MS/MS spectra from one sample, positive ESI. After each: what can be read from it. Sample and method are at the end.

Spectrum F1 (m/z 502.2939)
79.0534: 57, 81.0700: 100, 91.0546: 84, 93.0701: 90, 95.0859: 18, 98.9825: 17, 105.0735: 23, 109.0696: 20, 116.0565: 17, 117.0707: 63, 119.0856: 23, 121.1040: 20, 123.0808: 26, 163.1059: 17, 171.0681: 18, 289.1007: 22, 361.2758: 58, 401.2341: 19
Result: Lipid: LPE 20:4 (C25H44NO7P, [M+H]+). Observed at 4.6 min.
Peak formulas, by exact mass: 361.2758 C23H37O3+; 123.0808 C8H11O+; 119.0856 C9H11+; 117.0707 C9H9+; 98.9825 H4O4P+; 95.0859 C7H11+; 93.0701 C7H9+; 91.0546 C7H7+; 81.0700 C6H9+; 79.0534 C6H7+

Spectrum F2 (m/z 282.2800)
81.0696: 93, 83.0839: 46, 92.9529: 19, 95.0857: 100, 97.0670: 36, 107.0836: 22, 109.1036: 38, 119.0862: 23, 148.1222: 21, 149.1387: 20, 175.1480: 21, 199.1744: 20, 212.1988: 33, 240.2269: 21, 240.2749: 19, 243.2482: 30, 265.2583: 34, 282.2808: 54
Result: Ion formula C18H36NO+; adduct and structure open. Estimated probability 0.96. Observed at 4.5 min.
Peak formulas, by exact mass: 282.2808 C18H36NO+ (precursor); 212.1988 C13H26NO+ (C5H10 lost); 119.0862 C9H11+; 95.0857 C7H11+; 83.0839 C6H11+; 81.0696 C6H9+

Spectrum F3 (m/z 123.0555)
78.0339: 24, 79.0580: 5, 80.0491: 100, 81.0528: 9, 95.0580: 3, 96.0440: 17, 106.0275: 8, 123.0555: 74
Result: C6H6N2O, seen as [M+H]+; assigned to Nicotinamide, NC(=O)c1cccnc1. Likely class: Pyridines and derivatives. Estimated probability 0.90. Observed at 4.4 min.
Structure candidates for C6H6N2O [M+H]+, most likely first: 0.90 Nicotinamide, NC(=O)c1cccnc1; 0.10 none of these
Peak formulas, by exact mass: 123.0555 C6H7N2O+ (precursor); 106.0275 C6H4NO+ (NH3 lost); 96.0440 C5H6NO+ (HCN lost); 80.0491 C5H6N+ (HNCO lost); 78.0339 C5H4N+ (CH3NO lost)

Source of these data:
Organism: Mus musculus
Mass spectrometer: maXis
Health: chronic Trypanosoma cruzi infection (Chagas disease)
Material: heart tissue
Study: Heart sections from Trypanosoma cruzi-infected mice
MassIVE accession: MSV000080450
